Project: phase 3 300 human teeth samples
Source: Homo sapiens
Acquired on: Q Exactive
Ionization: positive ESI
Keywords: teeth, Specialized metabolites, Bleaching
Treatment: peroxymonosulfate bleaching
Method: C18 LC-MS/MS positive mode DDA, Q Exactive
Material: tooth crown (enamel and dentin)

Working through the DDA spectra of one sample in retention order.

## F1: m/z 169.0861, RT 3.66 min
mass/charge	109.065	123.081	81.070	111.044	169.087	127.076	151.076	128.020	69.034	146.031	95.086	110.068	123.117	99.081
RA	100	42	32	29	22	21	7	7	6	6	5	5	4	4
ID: Composition C9H13O3+; not identified further. Confidence 1.00.

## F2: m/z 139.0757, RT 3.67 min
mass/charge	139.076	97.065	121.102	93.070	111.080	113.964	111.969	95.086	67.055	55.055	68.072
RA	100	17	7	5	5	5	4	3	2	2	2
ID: Assigned ions: 97.065 C6H9O+, 93.070 C7H9+. Composition C8H11O2+; not identified further. Confidence 1.00.
Candidates for C8H10O2 [M+H]+, with the chance of each: Anisyl alcohol, COc1ccc(CO)cc1, p=5%; [(E)-hex-2-en-4-ynyl] acetate, CC#CC=CCOC(C)=O, p=4%; 3-Acetyl-2,5-dimethylfuran, CC(=O)c1cc(C)oc1C, p=3%; none of these, p=88%

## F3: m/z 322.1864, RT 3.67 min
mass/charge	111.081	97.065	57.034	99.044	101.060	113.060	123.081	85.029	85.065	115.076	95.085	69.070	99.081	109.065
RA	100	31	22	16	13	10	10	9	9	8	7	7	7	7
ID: Ion C14H28NO7+, likely [M+NH4]+ of C14H24O7; structure open. Confidence 0.92.

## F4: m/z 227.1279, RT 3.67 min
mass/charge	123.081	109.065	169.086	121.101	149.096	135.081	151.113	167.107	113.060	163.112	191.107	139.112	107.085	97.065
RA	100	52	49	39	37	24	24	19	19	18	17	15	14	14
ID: Composition C12H19O4+; not identified further. Confidence 1.00.

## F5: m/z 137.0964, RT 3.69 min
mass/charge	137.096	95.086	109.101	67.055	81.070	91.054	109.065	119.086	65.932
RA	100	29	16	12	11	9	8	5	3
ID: Composition C9H13O+; not identified further. Confidence 1.00.

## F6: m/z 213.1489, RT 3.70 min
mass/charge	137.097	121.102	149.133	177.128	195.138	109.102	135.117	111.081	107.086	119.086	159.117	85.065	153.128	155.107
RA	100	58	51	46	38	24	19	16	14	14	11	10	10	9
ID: Ion C12H21O3+, likely [M+H]+ of C12H20O3; structure open. Confidence 0.93.

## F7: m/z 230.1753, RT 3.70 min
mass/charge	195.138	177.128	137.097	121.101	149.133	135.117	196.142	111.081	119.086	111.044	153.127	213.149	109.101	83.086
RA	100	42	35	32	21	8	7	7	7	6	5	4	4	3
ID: Ion C12H24NO3+, likely [M+NH4]+ of C12H20O3; structure open. Likely class: Lactones. Confidence 0.96.

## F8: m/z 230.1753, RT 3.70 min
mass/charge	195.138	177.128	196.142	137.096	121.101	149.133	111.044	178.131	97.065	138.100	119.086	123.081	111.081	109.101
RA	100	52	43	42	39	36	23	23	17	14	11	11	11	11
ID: Ion C12H24NO3+, likely [M+NH4]+ of C12H20O3; structure open. Confidence 0.95.

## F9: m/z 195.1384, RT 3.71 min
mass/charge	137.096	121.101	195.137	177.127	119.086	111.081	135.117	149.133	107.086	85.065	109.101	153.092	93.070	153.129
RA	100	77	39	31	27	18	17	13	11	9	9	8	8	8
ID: Peaks explained: 177.127 C12H17O+, 137.096 C9H13O+, 121.101 C9H13+, 119.086 C9H11+. Composition C12H19O2+; not identified further. Confidence 1.00.

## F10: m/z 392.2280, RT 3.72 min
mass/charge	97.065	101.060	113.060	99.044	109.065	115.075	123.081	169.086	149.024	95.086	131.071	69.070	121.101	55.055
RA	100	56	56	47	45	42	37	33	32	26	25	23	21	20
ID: Fragment formulas: 115.075 C6H11O2+, 113.060 C6H9O2+, 109.065 C7H9O+, 101.060 C5H9O2+, 99.044 C5H7O2+, 97.065 C6H9O+. Ion C18H34NO8+, likely [M+NH4]+ of C18H30O8; structure open. Confidence 0.95.
Candidates for C18H30O8 [M+NH4]+, with the chance of each: CC(OCC1CO1)C(OCC1CO1)C(OCC1CO1)C(C)OCC1CO1, p=7%; C(OCC(COCC1CO1)C(COCC1CO1)COCC1CO1)C1CO1, p=4%; none of these, p=89%

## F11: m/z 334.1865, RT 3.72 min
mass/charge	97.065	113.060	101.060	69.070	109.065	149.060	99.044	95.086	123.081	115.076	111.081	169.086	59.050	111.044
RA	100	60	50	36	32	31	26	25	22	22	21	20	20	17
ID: Ion C15H28NO7+, likely [M+NH4]+ of C15H24O7; structure open. Confidence 0.91.
Candidates for C15H24O7 [M+NH4]+, with the chance of each: CC1(C)OCC(C2OC(C)(C)OC2C2OC(C)(C)OC2=O)O1, p=11%; none of these, p=89%

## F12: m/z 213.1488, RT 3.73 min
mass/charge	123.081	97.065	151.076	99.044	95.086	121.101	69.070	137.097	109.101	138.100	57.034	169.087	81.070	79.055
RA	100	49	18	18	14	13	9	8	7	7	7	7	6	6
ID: Composition C12H21O3+; not identified further. Confidence 1.00.

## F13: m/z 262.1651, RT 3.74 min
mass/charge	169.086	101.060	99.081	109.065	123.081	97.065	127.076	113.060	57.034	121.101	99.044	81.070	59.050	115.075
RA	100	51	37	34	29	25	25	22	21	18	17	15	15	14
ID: Peaks explained: 169.086 C9H13O3+, 101.060 C5H9O2+. Ion C12H24NO5+, likely [M+NH4]+ of C12H20O5; structure open. Confidence 0.96.

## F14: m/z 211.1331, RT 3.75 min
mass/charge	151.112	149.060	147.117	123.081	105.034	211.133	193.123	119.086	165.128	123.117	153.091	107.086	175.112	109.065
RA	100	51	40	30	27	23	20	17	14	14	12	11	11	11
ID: Fragments: 193.123 C12H17O2+, 151.112 C10H15O+, 149.060 C9H9O2+, 147.117 C11H15+, 119.086 C9H11+, 105.034 C7H5O+. Composition C12H19O3+; not identified further. Confidence 1.00.

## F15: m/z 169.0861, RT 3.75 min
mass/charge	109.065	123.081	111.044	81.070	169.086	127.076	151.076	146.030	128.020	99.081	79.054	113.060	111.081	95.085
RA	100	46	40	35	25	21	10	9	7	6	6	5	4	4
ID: Assigned ions: 111.044 C6H7O2+, 109.065 C7H9O+, 81.070 C6H9+. Composition C9H13O3+; not identified further. Confidence 1.00.

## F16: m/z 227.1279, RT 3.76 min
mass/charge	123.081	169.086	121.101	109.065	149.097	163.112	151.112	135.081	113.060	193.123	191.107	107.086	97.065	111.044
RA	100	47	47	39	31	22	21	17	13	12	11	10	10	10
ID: Peaks explained: 169.086 C9H13O3+, 121.101 C9H13+, 109.065 C7H9O+. Composition C12H19O4+; not identified further. Confidence 1.00.

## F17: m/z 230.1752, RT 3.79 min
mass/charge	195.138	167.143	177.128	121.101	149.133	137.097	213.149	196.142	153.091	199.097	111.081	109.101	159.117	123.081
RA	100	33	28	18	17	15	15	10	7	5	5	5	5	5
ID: Ion C12H24NO3+, likely [M+NH4]+ of C12H20O3; structure open. Likely class: Lactones. Confidence 0.93.

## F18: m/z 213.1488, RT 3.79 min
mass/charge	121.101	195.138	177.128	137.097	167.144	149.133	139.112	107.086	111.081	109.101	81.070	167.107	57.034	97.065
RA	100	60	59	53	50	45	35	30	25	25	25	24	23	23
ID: Composition C12H21O3+; not identified further. Confidence 1.00.

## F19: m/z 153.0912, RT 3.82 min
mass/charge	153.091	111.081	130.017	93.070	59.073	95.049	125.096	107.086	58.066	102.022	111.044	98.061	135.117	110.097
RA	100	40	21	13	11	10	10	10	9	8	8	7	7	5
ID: Composition C9H13O2+; not identified further. Confidence 0.99.

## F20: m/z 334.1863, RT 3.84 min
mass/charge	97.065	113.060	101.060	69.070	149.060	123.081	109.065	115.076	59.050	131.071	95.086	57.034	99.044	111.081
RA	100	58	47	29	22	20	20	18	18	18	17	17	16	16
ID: Peaks explained: 113.060 C6H9O2+, 97.065 C6H9O+. Ion C15H28NO7+, likely [M+NH4]+ of C15H24O7; structure open. Confidence 0.91.
Candidates for C15H24O7 [M+NH4]+, with the chance of each: CC1(C)OCC(C2OC(C)(C)OC2C2OC(C)(C)OC2=O)O1, p=11%; none of these, p=89%

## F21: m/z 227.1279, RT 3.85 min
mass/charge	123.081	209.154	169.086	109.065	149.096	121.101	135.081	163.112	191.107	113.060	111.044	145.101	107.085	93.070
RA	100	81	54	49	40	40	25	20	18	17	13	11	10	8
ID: Fragment formulas: 169.086 C9H13O3+, 149.096 C10H13O+, 109.065 C7H9O+. Ion C12H19O4+, likely [M+H]+ of C12H18O4; structure open. Confidence 0.99.

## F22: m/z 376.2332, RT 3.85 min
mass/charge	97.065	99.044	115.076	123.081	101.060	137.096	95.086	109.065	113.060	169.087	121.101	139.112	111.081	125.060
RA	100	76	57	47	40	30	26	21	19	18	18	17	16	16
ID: Fragment formulas: 115.076 C6H11O2+, 101.060 C5H9O2+, 99.044 C5H7O2+, 97.065 C6H9O+. Ion C18H34NO7+, likely [M+NH4]+ of C18H30O7; structure open. Confidence 0.94.

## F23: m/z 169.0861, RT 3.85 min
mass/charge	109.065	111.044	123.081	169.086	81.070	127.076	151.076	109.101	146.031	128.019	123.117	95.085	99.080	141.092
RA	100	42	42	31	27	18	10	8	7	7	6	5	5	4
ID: Peaks explained: 127.076 C7H11O2+, 111.044 C6H7O2+, 109.065 C7H9O+, 81.070 C6H9+. Composition C9H13O3+; not identified further. Confidence 1.00.

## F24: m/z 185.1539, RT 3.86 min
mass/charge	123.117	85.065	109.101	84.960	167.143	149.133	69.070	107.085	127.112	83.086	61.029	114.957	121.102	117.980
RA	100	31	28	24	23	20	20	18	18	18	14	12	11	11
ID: Ion C11H21O2+, likely [M+H]+ of C11H20O2; structure open. Confidence 0.95.
Candidates for C11H20O2 [M+H]+, with the chance of each: undecane-2,9-dione, CCC(=O)CCCCCCC(C)=O, p=10%; CCC(=O)C1(C)CC(O)CC1(C)C, p=4%; none of these, p=86%

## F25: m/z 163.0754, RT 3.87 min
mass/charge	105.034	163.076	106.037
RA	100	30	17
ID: Composition C10H11O2+; not identified further. Possibly formed in the source. Confidence 1.00.

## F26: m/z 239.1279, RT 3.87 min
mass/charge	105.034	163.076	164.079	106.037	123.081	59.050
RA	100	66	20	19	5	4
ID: Main product ions: 163.076 C10H11O2+, 105.034 C7H5O+. Ion C13H19O4+, likely [M+H]+ of C13H18O4; structure open. Confidence 0.96.
Candidates for C13H18O4 [M+H]+, with the chance of each: 2-[2-(2-methoxyethoxy)ethoxy]-1-phenylethanone, COCCOCCOCC(=O)c1ccccc1, p=14%; 1-(2-hydroxypropoxy)propan-2-yl benzoate, CC(O)COCC(C)OC(=O)c1ccccc1, p=9%; none of these, p=77%

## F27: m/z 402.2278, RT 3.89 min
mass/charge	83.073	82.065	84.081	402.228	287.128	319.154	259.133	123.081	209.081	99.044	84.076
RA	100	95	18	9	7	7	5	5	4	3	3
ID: Ion formula probably C23H32NO5+. Confidence 0.63.

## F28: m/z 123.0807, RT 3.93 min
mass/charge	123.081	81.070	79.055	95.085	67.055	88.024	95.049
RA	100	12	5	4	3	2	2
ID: Ion C8H11O+, likely [M+H]+ of C8H10O; structure open. Confidence 0.98.
Candidates for C8H10O [M+H]+, with the chance of each: 4-Ethylphenol, CCc1ccc(O)cc1, p=4%; 1-Phenylethanol, CC(O)c1ccccc1, p=4%; 2-Ethylphenol, CCc1ccccc1O, p=4%; 2-Methylbenzyl alcohol, Cc1ccccc1CO, p=3%; none of these, p=85%

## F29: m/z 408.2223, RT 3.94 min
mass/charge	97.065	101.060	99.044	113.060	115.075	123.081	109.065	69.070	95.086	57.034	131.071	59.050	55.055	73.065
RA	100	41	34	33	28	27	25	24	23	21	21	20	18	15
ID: Ion C18H34NO9+, likely [M+NH4]+ of C18H30O9; structure open. Confidence 0.98.

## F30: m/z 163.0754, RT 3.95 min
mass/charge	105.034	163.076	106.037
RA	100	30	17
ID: Composition C10H11O2+; not identified further. Possibly formed in the source. Confidence 1.00.

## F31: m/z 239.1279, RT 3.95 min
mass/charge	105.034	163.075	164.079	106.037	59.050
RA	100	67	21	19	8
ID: Ion C13H19O4+, likely [M+H]+ of C13H18O4; structure open. Likely class: Benzene and substituted derivatives. Confidence 0.98.
Candidates for C13H18O4 [M+H]+, with the chance of each: 1-(2-hydroxypropoxy)propan-2-yl benzoate, CC(O)COCC(C)OC(=O)c1ccccc1, p=30%; 3-(3-hydroxypropoxy)propyl benzoate, O=C(OCCCOCCCO)c1ccccc1, p=12%; 2-(2-hydroxypropoxy)propyl benzoate, CC(O)COC(C)COC(=O)c1ccccc1, p=6%; 1-(1-hydroxypropan-2-yloxy)propan-2-yl benzoate, CC(CO)OCC(C)OC(=O)c1ccccc1, p=6%; 2-(1-hydroxypropan-2-yloxy)propyl benzoate, CC(CO)OC(C)COC(=O)c1ccccc1, p=3%; none of these, p=43%

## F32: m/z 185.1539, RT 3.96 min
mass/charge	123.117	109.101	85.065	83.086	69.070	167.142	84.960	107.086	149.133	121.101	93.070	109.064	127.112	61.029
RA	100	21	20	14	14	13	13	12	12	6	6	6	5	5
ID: Peaks explained: 123.117 C9H15+, 109.101 C8H13+, 107.086 C8H11+, 85.065 C5H9O+, 83.086 C6H11+, 69.070 C5H9+. Ion C11H21O2+, likely [M+H]+ of C11H20O2; structure open. Confidence 0.96.
Candidates for C11H20O2 [M+H]+, with the chance of each: undecane-2,9-dione, CCC(=O)CCCCCCC(C)=O, p=10%; CCC(=O)C1(C)CC(O)CC1(C)C, p=4%; none of these, p=86%

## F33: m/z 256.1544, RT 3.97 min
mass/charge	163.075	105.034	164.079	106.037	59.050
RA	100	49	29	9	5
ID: Fragments: 163.075 C10H11O2+, 105.034 C7H5O+, 59.050 C3H7O+. Ion C13H22NO4+, likely [M+NH4]+ of C13H18O4; structure open. Likely class: Benzene and substituted derivatives. Confidence 0.97.
Candidates for C13H18O4 [M+NH4]+, with the chance of each: 1-(2-hydroxypropoxy)propan-2-yl benzoate, CC(O)COCC(C)OC(=O)c1ccccc1, p=13%; 1-(1-hydroxypropan-2-yloxy)propan-2-yl benzoate, CC(CO)OCC(C)OC(=O)c1ccccc1, p=10%; 2-(2-hydroxypropoxy)propyl benzoate, CC(O)COC(C)COC(=O)c1ccccc1, p=4%; 2-(1-hydroxypropan-2-yloxy)propyl benzoate, CC(CO)OC(C)COC(=O)c1ccccc1, p=3%; none of these, p=70%
